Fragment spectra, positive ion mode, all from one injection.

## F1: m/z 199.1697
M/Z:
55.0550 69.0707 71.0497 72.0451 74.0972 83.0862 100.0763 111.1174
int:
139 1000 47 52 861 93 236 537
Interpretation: Likely formula C12H22O2 ([M+H]+, ion C12H23O2+). (p = 0.97). tR 12.2 min.
Fragment ions: 55.0550 C4H7+; 69.0707 C5H9+; 71.0497 C4H7O+; 83.0862 C6H11+; 111.1174 C8H15+ loss of C4H8O2

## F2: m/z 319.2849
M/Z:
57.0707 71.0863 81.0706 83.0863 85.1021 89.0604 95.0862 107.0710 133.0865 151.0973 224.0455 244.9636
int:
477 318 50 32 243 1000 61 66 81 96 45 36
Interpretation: Neutral formula C18H38O4 ([M+H]+); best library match Triethylene Glycol Monododecyl Ether, SMILES CCCCCCCCCCCCOCCOCCOCCO. Chain isomers are possible. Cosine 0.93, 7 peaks. tR 12.2 min.
Fragment ions: 57.0707 C4H9+; 71.0863 C5H11+; 85.1021 C6H13+; 107.0710 C4H11O3+; 151.0973 C6H15O4+

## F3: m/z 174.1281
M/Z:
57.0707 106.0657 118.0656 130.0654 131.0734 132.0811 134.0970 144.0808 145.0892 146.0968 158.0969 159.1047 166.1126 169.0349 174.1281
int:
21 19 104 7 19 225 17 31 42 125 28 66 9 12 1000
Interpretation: Tentative: 2,2,4-Trimethyl-1,2-dihydroquinoline (C12H15N, [M+H]+), c1ccc2c(c1)NC(C)(C)C=C2C, or a close isomer. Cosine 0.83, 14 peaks. tR 12.1 min.
Fragment ions: 57.0707 C4H9+; 106.0657 C7H8N+ loss of C5H8; 118.0656 C8H8N+ loss of C4H8; 130.0654 C9H8N+ loss of C3H8; 132.0811 C9H10N+ loss of C3H6; 144.0808 C10H10N+ loss of C2H6; 145.0892 C10H11N+•; 146.0968 C10H12N+ loss of C2H4; 158.0969 C11H12N+ loss of CH4; 159.1047 C11H13N+•; 174.1281 C12H16N+ precursor

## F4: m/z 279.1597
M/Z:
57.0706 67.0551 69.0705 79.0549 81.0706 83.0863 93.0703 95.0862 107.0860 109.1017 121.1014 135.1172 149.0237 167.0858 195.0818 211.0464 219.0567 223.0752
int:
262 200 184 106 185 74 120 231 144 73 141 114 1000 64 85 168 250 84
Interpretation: Likely formula C16H22O4 ([M+H]+, ion C16H23O4+). (p = 0.99). tR 12.0 min.
Chance of each structure for C16H22O4 [M+H]+: Dibutyl phthalate, CCCCOC(=O)c1ccccc1C(=O)OCCCC, p=0.30; Diisobutyl phthalate, CC(C)COC(=O)c1ccccc1C(=O)OCC(C)C, p=0.09; Di-tert-butyl phthalate, CC(C)(C)OC(=O)c1ccccc1C(=O)OC(C)(C)C, p=0.06; none of these, p=0.55
Fragment ions: 57.0706 C4H9+; 67.0551 C5H7+; 69.0705 C5H9+; 79.0549 C6H7+; 81.0706 C6H9+; 83.0863 C6H11+; 93.0703 C7H9+; 95.0862 C7H11+; 107.0860 C8H11+; 109.1017 C8H13+; 121.1014 C9H13+; 135.1172 C10H15+; 149.0237 C8H5O3+; 167.0858 C13H11+; 195.0818 C14H11O+ loss of C2H12O3

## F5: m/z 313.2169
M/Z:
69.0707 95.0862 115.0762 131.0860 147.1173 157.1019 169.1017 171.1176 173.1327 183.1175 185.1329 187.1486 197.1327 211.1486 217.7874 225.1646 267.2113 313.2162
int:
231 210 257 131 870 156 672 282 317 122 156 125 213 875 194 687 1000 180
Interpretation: The ion is C21H29O2+. Likely class: Prenol lipids. (p = 1.00). tR 12.2 min.
Fragment ions: 69.0707 C5H9+; 95.0862 C7H11+; 115.0762 C6H11O2+; 131.0860 C10H11+; 147.1173 C11H15+; 157.1019 C12H13+; 169.1017 C13H13+; 171.1176 C13H15+; 173.1327 C13H17+; 183.1175 C14H15+; 185.1329 C14H17+; 187.1486 C14H19+; 197.1327 C15H17+; 211.1486 C16H19+; 225.1646 C17H21+ loss of C4H8O2; 267.2113 C20H27+ loss of CH2O2; 313.2162 C21H29O2+ precursor

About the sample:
Instrument: Q Exactive HF
Run type: standard
Study: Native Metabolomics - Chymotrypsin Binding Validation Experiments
